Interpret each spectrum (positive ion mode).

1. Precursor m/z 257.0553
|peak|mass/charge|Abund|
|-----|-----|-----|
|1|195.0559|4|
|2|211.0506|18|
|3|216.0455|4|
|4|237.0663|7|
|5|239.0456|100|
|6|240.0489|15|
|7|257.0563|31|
Likely formula C13H8N2O4 ([M+H]+, ion C13H9N2O4+). Likely class: Diazanaphthalenes. Retention 13.1 min.
Structure candidates for C13H8N2O4 [M+H]+, most likely first: Phenacein, O=C(O)c1cc(O)cc2nc3c(O)cccc3nc12, p=0.08 | O=C(O)c1cccc2nc3c(O)ccc(O)c3nc12 (in silico), p=0.07 | 2,9-dihydroxyphenazine-1-carboxylic acid, O=C(O)c1c(O)ccc2nc3cccc(O)c3nc12, p=0.05 | O=C(O)c1cccc2nc3c(O)c(O)ccc3nc12 (in silico), p=0.04 | not listed, p=0.76
Peak formulas, by exact mass: 195.0559: C12H7N2O+ (CH2O3 lost) | 211.0506: C12H7N2O2+ (CH2O2 lost) | 239.0456: C13H7N2O3+ (H2O lost) | 257.0563: C13H9N2O4+ (precursor)

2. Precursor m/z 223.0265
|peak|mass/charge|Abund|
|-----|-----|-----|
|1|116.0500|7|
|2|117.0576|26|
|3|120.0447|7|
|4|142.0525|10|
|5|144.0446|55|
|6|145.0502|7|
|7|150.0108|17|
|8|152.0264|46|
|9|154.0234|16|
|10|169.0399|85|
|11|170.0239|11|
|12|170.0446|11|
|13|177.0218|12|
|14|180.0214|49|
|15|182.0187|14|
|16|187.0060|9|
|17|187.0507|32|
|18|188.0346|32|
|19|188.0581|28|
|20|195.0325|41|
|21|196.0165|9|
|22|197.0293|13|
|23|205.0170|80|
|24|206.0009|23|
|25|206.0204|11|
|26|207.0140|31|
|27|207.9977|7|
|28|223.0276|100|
Likely formula C10H7ClN2O2 ([M+H]+, ion C10H8ClN2O2+). Retention 13.5 min.
Peak formulas, by exact mass: 116.0500: C8H6N+ | 117.0576: C8H7N+• | 120.0447: C7H6NO+ | 142.0525: C9H6N2+• | 144.0446: C9H6NO+ (CH2ClNO lost) | 150.0108: C8H5ClN+ (C2H3NO2 lost) | 152.0264: C8H7ClN+ (C2HNO2 lost) | 170.0239: C7H7ClN2O+• | 177.0218: C9H6ClN2+ (CH2O2 lost) | 180.0214: C9H7ClNO+ (HNCO lost) | 187.0507: C10H7N2O2+ (HCl lost) | 188.0581: C10H8N2O2+• | 195.0325: C9H8ClN2O+ (CO lost) | 196.0165: C9H7ClNO2+ (HCN lost) | 205.0170: C10H6ClN2O+ (H2O lost) | 206.0009: C10H5ClNO2+ (NH3 lost) | 223.0276: C10H8ClN2O2+ (precursor)

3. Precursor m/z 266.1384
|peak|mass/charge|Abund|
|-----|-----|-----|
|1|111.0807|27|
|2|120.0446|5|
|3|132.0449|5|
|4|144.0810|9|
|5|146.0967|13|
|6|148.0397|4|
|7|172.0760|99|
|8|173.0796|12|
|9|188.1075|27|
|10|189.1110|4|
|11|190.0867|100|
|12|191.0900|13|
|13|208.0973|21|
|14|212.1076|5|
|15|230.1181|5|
The ion is C14H20NO4+. Likely class: Benzene and substituted derivatives. Retention 13.4 min.
Peak formulas, by exact mass: 111.0807: C7H11O+ | 120.0446: C7H6NO+ | 132.0449: C8H6NO+ | 144.0810: C10H10N+ | 146.0967: C10H12N+ | 148.0397: C8H6NO2+ | 172.0760: C11H10NO+ (C3H10O3 lost) | 188.1075: C12H14NO+ (C2H6O3 lost) | 190.0867: C11H12NO2+ (C3H8O2 lost) | 208.0973: C11H14NO3+ (C3H6O lost) | 212.1076: C14H14NO+ (3 H2O lost) | 230.1181: C14H16NO2+ (2 H2O lost)

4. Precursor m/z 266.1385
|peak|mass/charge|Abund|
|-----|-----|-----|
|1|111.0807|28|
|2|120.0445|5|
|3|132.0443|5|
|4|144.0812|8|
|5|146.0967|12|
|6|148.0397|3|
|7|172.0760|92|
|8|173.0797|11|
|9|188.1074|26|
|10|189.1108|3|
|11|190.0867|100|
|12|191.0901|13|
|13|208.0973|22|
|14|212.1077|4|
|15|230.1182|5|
The ion is C14H20NO4+. Likely class: Benzene and substituted derivatives. Retention 13.3 min.
Peak formulas, by exact mass: 111.0807: C7H11O+ | 120.0445: C7H6NO+ | 132.0443: C8H6NO+ | 144.0812: C10H10N+ | 146.0967: C10H12N+ | 172.0760: C11H10NO+ (C3H10O3 lost) | 188.1074: C12H14NO+ (C2H6O3 lost) | 190.0867: C11H12NO2+ (C3H8O2 lost) | 208.0973: C11H14NO3+ (C3H6O lost) | 212.1077: C14H14NO+ (3 H2O lost) | 230.1182: C14H16NO2+ (2 H2O lost)

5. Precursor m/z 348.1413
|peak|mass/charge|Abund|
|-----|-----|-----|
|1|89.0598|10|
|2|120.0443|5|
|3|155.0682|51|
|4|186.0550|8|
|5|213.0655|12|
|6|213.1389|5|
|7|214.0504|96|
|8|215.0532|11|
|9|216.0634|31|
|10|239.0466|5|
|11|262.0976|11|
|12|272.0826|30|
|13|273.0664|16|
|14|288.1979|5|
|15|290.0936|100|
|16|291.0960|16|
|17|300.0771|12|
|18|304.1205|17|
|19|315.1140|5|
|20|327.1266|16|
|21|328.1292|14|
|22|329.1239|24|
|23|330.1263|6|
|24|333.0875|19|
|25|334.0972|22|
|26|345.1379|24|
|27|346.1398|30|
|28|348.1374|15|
Unassigned. Retention 13.0 min.

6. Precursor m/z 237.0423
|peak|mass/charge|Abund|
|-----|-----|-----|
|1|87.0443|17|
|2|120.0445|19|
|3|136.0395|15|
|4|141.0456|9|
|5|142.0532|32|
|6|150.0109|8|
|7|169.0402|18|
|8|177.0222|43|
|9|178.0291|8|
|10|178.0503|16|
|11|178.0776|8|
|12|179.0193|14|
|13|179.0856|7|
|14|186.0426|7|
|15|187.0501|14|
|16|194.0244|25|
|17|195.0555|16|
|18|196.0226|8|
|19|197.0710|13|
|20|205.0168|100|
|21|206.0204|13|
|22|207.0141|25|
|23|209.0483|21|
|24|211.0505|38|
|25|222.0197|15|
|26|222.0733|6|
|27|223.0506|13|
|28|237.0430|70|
The ion is C11H10ClN2O2+. Retention 13.0 min.
Peak formulas, by exact mass: 87.0443: C4H7O2+ | 120.0445: C7H6NO+ | 136.0395: C7H6NO2+ | 141.0456: C9H5N2+ (C2H5ClO2 lost) | 142.0532: C9H6N2+• | 150.0109: C8H5ClN+ (C3H5NO2 lost) | 177.0222: C9H6ClN2+ (C2H4O2 lost) | 187.0501: C10H7N2O2+ (CH3Cl lost) | 194.0244: C9H7ClN2O+• | 205.0168: C10H6ClN2O+ (CH4O lost) | 209.0483: C10H10ClN2O+ (CO lost) | 222.0197: C10H7ClN2O2+• | 237.0430: C11H10ClN2O2+ (precursor)

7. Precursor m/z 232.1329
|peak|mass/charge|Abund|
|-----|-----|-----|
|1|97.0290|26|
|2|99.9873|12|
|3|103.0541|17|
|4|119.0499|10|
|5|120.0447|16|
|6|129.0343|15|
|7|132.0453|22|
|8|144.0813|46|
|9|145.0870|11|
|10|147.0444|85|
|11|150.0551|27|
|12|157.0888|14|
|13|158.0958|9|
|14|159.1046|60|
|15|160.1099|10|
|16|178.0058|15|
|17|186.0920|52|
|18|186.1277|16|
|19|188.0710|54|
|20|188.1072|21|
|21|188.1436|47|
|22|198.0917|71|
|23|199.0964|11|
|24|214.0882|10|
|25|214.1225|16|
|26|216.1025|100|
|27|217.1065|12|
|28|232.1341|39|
Likely formula C14H17NO2 ([M+H]+, ion C14H18NO2+). Retention 13.6 min.
Peak formulas, by exact mass: 97.0290: C5H5O2+ | 103.0541: C8H7+ | 119.0499: C8H7O+ | 120.0447: C7H6NO+ | 129.0343: C9H5O+ | 132.0453: C8H6NO+ | 144.0813: C10H10N+ (C4H8O2 lost) | 147.0444: C9H7O2+ (C5H11N lost) | 150.0551: C8H8NO2+ (C6H10 lost) | 157.0888: C11H11N+• | 158.0958: C11H12N+ (C3H6O2 lost) | 159.1046: C11H13N+• | 186.0920: C12H12NO+ (C2H6O lost) | 186.1277: C13H16N+ (CH2O2 lost) | 188.0710: C11H10NO2+ (C3H8 lost) | 188.1072: C12H14NO+ (C2H4O lost) | 188.1436: C13H18N+ (CO2 lost) | 198.0917: C13H12NO+ (CH6O lost) | 214.1225: C14H16NO+ (H2O lost) | 216.1025: C13H14NO2+ (CH4 lost) | 232.1341: C14H18NO2+ (precursor)

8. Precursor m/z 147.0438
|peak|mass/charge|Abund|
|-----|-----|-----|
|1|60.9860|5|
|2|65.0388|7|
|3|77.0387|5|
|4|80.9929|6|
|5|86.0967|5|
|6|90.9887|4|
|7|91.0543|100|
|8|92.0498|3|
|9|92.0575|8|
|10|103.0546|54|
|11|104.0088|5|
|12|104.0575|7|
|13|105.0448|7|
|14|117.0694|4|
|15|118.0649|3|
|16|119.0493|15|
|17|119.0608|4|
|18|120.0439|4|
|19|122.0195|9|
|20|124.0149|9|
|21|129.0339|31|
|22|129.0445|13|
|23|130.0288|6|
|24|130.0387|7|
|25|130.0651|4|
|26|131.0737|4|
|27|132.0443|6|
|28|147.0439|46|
The ion is C9H7O2+. Retention 13.5 min.
Peak formulas, by exact mass: 65.0388: C5H5+ (C4H2O2 lost) | 77.0387: C6H5+ (C3H2O2 lost) | 91.0543: C7H7+ (C2O2 lost) | 103.0546: C8H7+ (CO2 lost) | 119.0493: C8H7O+ (CO lost) | 129.0339: C9H5O+ (H2O lost) | 147.0439: C9H7O2+ (precursor)

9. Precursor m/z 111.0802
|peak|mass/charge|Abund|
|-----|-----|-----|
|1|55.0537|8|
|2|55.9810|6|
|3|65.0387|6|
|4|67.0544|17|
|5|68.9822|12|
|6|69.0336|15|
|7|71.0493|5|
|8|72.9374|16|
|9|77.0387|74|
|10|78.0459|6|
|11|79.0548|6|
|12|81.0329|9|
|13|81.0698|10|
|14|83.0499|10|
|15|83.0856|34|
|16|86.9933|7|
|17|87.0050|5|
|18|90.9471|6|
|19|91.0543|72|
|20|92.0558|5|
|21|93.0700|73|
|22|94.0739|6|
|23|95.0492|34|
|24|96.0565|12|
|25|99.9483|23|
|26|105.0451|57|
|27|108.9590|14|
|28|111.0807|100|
The ion is C7H11O+. Retention 13.4 min.
Peak formulas, by exact mass: 55.0537: C4H7+ (C3H4O lost) | 65.0387: C5H5+ (C2H6O lost) | 67.0544: C5H7+ (C2H4O lost) | 69.0336: C4H5O+ (C3H6 lost) | 71.0493: C4H7O+ (C3H4 lost) | 77.0387: C6H5+ (CH6O lost) | 79.0548: C6H7+ (CH4O lost) | 81.0329: C5H5O+ (C2H6 lost) | 81.0698: C6H9+ (CH2O lost) | 83.0499: C5H7O+ (C2H4 lost) | 83.0856: C6H11+ (CO lost) | 93.0700: C7H9+ (H2O lost) | 95.0492: C6H7O+ (CH4 lost) | 111.0807: C7H11O+ (precursor)

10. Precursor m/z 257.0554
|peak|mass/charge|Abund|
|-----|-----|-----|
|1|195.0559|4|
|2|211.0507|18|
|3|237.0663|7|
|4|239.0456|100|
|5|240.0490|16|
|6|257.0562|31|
Likely formula C13H8N2O4 ([M+H]+, ion C13H9N2O4+). Likely class: Diazanaphthalenes. Retention 13.1 min.
Structure candidates for C13H8N2O4 [M+H]+, most likely first: Phenacein, O=C(O)c1cc(O)cc2nc3c(O)cccc3nc12, p=0.08 | O=C(O)c1cccc2nc3c(O)ccc(O)c3nc12 (in silico), p=0.07 | 2,9-dihydroxyphenazine-1-carboxylic acid, O=C(O)c1c(O)ccc2nc3cccc(O)c3nc12, p=0.05 | O=C(O)c1cccc2nc3c(O)c(O)ccc3nc12 (in silico), p=0.04 | not listed, p=0.76
Peak formulas, by exact mass: 195.0559: C12H7N2O+ (CH2O3 lost) | 211.0507: C12H7N2O2+ (CH2O2 lost) | 239.0456: C13H7N2O3+ (H2O lost) | 257.0562: C13H9N2O4+ (precursor)

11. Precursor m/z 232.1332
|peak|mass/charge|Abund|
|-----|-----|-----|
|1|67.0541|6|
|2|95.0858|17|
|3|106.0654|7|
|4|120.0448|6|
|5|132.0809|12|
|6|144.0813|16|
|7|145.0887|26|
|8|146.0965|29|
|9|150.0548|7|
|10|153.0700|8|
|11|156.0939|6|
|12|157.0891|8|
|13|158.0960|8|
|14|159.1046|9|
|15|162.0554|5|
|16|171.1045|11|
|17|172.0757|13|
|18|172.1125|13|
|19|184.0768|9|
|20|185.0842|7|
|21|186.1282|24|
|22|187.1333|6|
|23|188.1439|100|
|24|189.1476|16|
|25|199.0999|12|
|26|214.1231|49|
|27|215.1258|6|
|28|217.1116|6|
Likely formula C14H17NO2 ([M+H]+, ion C14H18NO2+). Retention 13.2 min.
Peak formulas, by exact mass: 67.0541: C5H7+ | 95.0858: C7H11+ | 106.0654: C7H8N+ | 120.0448: C7H6NO+ | 132.0809: C9H10N+ | 144.0813: C10H10N+ (C4H8O2 lost) | 145.0887: C10H11N+• | 146.0965: C10H12N+ (C4H6O2 lost) | 150.0548: C8H8NO2+ (C6H10 lost) | 153.0700: C12H9+ (C2H9NO2 lost) | 158.0960: C11H12N+ (C3H6O2 lost) | 162.0554: C9H8NO2+ (C5H10 lost) | 171.1045: C12H13N+• | 172.0757: C11H10NO+ (C3H8O lost) | 172.1125: C12H14N+ (C2H4O2 lost) | 184.0768: C12H10NO+ (C2H8O lost) | 186.1282: C13H16N+ (CH2O2 lost) | 188.1439: C13H18N+ (CO2 lost) | 199.0999: C13H13NO+• | 214.1231: C14H16NO+ (H2O lost)

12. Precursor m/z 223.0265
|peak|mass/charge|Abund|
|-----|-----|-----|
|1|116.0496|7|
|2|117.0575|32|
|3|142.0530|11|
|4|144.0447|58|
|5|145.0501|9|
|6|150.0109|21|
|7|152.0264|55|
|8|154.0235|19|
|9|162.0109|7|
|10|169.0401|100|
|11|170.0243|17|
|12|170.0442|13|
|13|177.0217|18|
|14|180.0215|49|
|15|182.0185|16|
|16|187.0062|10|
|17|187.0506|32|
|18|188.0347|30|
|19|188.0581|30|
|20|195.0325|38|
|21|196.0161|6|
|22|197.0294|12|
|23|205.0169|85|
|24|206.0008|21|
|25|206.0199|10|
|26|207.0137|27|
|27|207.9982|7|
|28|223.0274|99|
Likely formula C10H7ClN2O2 ([M+H]+, ion C10H8ClN2O2+). Retention 13.6 min.
Peak formulas, by exact mass: 116.0496: C8H6N+ | 117.0575: C8H7N+• | 142.0530: C9H6N2+• | 144.0447: C9H6NO+ (CH2ClNO lost) | 150.0109: C8H5ClN+ (C2H3NO2 lost) | 152.0264: C8H7ClN+ (C2HNO2 lost) | 162.0109: C9H5ClN+ (CH3NO2 lost) | 170.0243: C7H7ClN2O+• | 177.0217: C9H6ClN2+ (CH2O2 lost) | 180.0215: C9H7ClNO+ (HNCO lost) | 187.0506: C10H7N2O2+ (HCl lost) | 188.0581: C10H8N2O2+• | 195.0325: C9H8ClN2O+ (CO lost) | 196.0161: C9H7ClNO2+ (HCN lost) | 205.0169: C10H6ClN2O+ (H2O lost) | 206.0008: C10H5ClNO2+ (NH3 lost) | 223.0274: C10H8ClN2O2+ (precursor)

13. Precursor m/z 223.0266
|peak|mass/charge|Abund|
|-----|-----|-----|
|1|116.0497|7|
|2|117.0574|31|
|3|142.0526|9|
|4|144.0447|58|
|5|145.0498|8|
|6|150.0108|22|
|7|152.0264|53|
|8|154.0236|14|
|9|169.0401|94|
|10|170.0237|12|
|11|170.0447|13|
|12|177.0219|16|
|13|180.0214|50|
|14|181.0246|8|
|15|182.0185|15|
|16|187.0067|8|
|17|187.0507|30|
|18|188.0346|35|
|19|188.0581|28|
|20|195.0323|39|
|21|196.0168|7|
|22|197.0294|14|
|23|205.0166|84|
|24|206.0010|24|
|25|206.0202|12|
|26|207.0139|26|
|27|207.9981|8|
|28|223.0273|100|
Likely formula C10H7ClN2O2 ([M+H]+, ion C10H8ClN2O2+). Retention 13.5 min.
Peak formulas, by exact mass: 116.0497: C8H6N+ | 117.0574: C8H7N+• | 144.0447: C9H6NO+ (CH2ClNO lost) | 150.0108: C8H5ClN+ (C2H3NO2 lost) | 152.0264: C8H7ClN+ (C2HNO2 lost) | 170.0237: C7H7ClN2O+• | 177.0219: C9H6ClN2+ (CH2O2 lost) | 180.0214: C9H7ClNO+ (HNCO lost) | 187.0507: C10H7N2O2+ (HCl lost) | 188.0581: C10H8N2O2+• | 195.0323: C9H8ClN2O+ (CO lost) | 196.0168: C9H7ClNO2+ (HCN lost) | 205.0166: C10H6ClN2O+ (H2O lost) | 206.0010: C10H5ClNO2+ (NH3 lost) | 223.0273: C10H8ClN2O2+ (precursor)

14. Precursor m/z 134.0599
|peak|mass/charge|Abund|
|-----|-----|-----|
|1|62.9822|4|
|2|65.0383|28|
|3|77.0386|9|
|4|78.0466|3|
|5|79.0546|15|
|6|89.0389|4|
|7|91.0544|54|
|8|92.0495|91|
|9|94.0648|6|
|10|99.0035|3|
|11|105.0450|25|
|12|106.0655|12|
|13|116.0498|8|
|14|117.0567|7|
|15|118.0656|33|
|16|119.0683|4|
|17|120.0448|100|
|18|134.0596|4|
The ion is C8H8NO+. Retention 13.2 min.
Peak formulas, by exact mass: 65.0383: C5H5+ (C3H3NO lost) | 77.0386: C6H5+ (C2H3NO lost) | 79.0546: C6H7+ (C2HNO lost) | 89.0389: C7H5+ (CH3NO lost) | 91.0544: C7H7+ (HNCO lost) | 92.0495: C6H6N+ (C2H2O lost) | 106.0655: C7H8N+ (CO lost) | 116.0498: C8H6N+ (H2O lost) | 120.0448: C7H6NO+ (CH2 lost) | 134.0596: C8H8NO+ (precursor)

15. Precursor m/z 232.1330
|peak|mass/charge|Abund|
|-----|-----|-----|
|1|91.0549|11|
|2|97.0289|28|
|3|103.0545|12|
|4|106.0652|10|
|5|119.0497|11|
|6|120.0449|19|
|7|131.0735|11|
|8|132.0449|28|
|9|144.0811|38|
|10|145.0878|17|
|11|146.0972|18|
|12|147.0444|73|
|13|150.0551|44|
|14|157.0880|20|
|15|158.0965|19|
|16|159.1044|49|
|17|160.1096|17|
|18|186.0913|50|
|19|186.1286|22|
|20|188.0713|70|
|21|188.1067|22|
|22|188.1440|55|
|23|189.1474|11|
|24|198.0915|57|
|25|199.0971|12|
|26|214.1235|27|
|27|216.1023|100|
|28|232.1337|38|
The ion is C14H18NO2+. Retention 13.6 min.
Peak formulas, by exact mass: 91.0549: C7H7+ | 97.0289: C5H5O2+ | 103.0545: C8H7+ | 106.0652: C7H8N+ | 119.0497: C8H7O+ | 120.0449: C7H6NO+ | 131.0735: C9H9N+• | 132.0449: C8H6NO+ | 144.0811: C10H10N+ (C4H8O2 lost) | 145.0878: C10H11N+• | 146.0972: C10H12N+ (C4H6O2 lost) | 147.0444: C9H7O2+ (C5H11N lost) | 150.0551: C8H8NO2+ (C6H10 lost) | 157.0880: C11H11N+• | 158.0965: C11H12N+ (C3H6O2 lost) | 159.1044: C11H13N+• | 186.0913: C12H12NO+ (C2H6O lost) | 186.1286: C13H16N+ (CH2O2 lost) | 188.0713: C11H10NO2+ (C3H8 lost) | 188.1067: C12H14NO+ (C2H4O lost) | 188.1440: C13H18N+ (CO2 lost) | 198.0915: C13H12NO+ (CH6O lost) | 214.1235: C14H16NO+ (H2O lost) | 216.1023: C13H14NO2+ (CH4 lost) | 232.1337: C14H18NO2+ (precursor)

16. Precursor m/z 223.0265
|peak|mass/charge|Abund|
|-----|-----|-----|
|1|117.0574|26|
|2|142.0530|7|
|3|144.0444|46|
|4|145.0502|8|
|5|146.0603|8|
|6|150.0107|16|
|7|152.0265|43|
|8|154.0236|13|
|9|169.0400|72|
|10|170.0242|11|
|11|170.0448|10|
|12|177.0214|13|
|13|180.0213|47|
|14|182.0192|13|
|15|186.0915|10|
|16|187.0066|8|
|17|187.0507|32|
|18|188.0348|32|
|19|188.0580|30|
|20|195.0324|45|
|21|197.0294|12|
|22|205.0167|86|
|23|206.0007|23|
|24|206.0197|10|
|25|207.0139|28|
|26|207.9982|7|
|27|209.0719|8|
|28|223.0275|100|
Likely formula C10H7ClN2O2 ([M+H]+, ion C10H8ClN2O2+). Retention 13.5 min.
Peak formulas, by exact mass: 117.0574: C8H7N+• | 144.0444: C9H6NO+ (CH2ClNO lost) | 146.0603: C9H8NO+ (CClNO lost) | 150.0107: C8H5ClN+ (C2H3NO2 lost) | 152.0265: C8H7ClN+ (C2HNO2 lost) | 170.0242: C7H7ClN2O+• | 177.0214: C9H6ClN2+ (CH2O2 lost) | 180.0213: C9H7ClNO+ (HNCO lost) | 187.0507: C10H7N2O2+ (HCl lost) | 188.0580: C10H8N2O2+• | 195.0324: C9H8ClN2O+ (CO lost) | 205.0167: C10H6ClN2O+ (H2O lost) | 206.0007: C10H5ClNO2+ (NH3 lost) | 223.0275: C10H8ClN2O2+ (precursor)

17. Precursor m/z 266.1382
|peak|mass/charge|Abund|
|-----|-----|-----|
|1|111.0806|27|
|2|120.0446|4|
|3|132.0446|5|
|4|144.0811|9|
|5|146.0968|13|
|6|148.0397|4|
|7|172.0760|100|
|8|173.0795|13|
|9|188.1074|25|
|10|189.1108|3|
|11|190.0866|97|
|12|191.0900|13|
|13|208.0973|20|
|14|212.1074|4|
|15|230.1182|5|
The ion is C14H20NO4+. Likely class: Benzene and substituted derivatives. Retention 13.4 min.
Peak formulas, by exact mass: 111.0806: C7H11O+ | 132.0446: C8H6NO+ | 144.0811: C10H10N+ | 146.0968: C10H12N+ | 148.0397: C8H6NO2+ | 172.0760: C11H10NO+ (C3H10O3 lost) | 188.1074: C12H14NO+ (C2H6O3 lost) | 190.0866: C11H12NO2+ (C3H8O2 lost) | 208.0973: C11H14NO3+ (C3H6O lost) | 212.1074: C14H14NO+ (3 H2O lost) | 230.1182: C14H16NO2+ (2 H2O lost)

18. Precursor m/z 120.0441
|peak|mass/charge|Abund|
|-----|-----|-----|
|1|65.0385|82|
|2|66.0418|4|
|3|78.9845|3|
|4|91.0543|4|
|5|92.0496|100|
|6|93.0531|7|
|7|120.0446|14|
The ion is C7H6NO+. Possibly an in-source product of scan 15. Retention 13.6 min.
Peak formulas, by exact mass: 65.0385: C5H5+ (C2HNO lost) | 92.0496: C6H6N+ (CO lost) | 120.0446: C7H6NO+ (precursor)

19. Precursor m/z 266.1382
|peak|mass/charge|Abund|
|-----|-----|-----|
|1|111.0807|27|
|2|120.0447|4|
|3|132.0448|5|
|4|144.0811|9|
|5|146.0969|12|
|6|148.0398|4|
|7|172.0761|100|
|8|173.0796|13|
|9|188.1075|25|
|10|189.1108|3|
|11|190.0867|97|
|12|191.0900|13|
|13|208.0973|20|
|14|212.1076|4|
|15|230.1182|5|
The ion is C14H20NO4+. Likely class: Benzene and substituted derivatives. Retention 13.4 min.
Peak formulas, by exact mass: 111.0807: C7H11O+ | 132.0448: C8H6NO+ | 144.0811: C10H10N+ | 146.0969: C10H12N+ | 148.0398: C8H6NO2+ | 172.0761: C11H10NO+ (C3H10O3 lost) | 188.1075: C12H14NO+ (C2H6O3 lost) | 190.0867: C11H12NO2+ (C3H8O2 lost) | 208.0973: C11H14NO3+ (C3H6O lost) | 212.1076: C14H14NO+ (3 H2O lost) | 230.1182: C14H16NO2+ (2 H2O lost)

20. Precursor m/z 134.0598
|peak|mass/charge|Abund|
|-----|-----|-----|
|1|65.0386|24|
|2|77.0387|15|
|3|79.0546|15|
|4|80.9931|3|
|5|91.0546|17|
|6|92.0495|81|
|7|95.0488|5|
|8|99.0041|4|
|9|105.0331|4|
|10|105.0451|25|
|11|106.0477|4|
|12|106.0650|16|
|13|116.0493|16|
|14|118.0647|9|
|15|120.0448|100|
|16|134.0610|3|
The ion is C8H8NO+. Retention 13.2 min.
Peak formulas, by exact mass: 65.0386: C5H5+ (C3H3NO lost) | 77.0387: C6H5+ (C2H3NO lost) | 79.0546: C6H7+ (C2HNO lost) | 91.0546: C7H7+ (HNCO lost) | 92.0495: C6H6N+ (C2H2O lost) | 95.0488: C6H7O+ (C2HN lost) | 105.0331: C7H5O+ (CH3N lost) | 106.0650: C7H8N+ (CO lost) | 116.0493: C8H6N+ (H2O lost) | 120.0448: C7H6NO+ (CH2 lost) | 134.0610: C8H8NO+ (precursor)

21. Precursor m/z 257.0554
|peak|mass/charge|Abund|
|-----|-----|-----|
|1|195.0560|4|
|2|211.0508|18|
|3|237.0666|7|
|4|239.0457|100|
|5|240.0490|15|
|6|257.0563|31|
Likely formula C13H8N2O4 ([M+H]+, ion C13H9N2O4+). Likely class: Diazanaphthalenes. Retention 13.1 min.
Structure candidates for C13H8N2O4 [M+H]+, most likely first: Phenacein, O=C(O)c1cc(O)cc2nc3c(O)cccc3nc12, p=0.08 | O=C(O)c1cccc2nc3c(O)ccc(O)c3nc12 (in silico), p=0.07 | 2,9-dihydroxyphenazine-1-carboxylic acid, O=C(O)c1c(O)ccc2nc3cccc(O)c3nc12, p=0.05 | O=C(O)c1cccc2nc3c(O)c(O)ccc3nc12 (in silico), p=0.04 | not listed, p=0.76
Peak formulas, by exact mass: 195.0560: C12H7N2O+ (CH2O3 lost) | 211.0508: C12H7N2O2+ (CH2O2 lost) | 239.0457: C13H7N2O3+ (H2O lost) | 257.0563: C13H9N2O4+ (precursor)

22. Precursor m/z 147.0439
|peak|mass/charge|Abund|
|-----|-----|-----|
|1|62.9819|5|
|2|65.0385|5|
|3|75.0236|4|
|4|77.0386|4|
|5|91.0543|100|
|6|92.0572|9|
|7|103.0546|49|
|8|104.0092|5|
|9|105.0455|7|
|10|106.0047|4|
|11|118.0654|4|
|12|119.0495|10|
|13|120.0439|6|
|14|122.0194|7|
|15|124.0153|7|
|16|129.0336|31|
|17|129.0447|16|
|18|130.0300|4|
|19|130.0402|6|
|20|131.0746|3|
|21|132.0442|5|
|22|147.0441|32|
The ion is C9H7O2+. Retention 13.6 min.
Peak formulas, by exact mass: 65.0385: C5H5+ (C4H2O2 lost) | 91.0543: C7H7+ (C2O2 lost) | 103.0546: C8H7+ (CO2 lost) | 119.0495: C8H7O+ (CO lost) | 129.0336: C9H5O+ (H2O lost) | 147.0441: C9H7O2+ (precursor)

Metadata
Species: Pseudomonas aurantiaca
Instrument: maXis
Study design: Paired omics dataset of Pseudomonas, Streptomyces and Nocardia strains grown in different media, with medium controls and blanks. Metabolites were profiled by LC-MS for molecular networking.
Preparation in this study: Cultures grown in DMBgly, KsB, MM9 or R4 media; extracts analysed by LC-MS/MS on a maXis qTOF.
Strain: PB-St2
Title: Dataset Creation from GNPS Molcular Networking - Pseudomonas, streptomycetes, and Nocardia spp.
Keywords: paired omics, Pseudomonas, Nocardia, Streptomycetes
Accession: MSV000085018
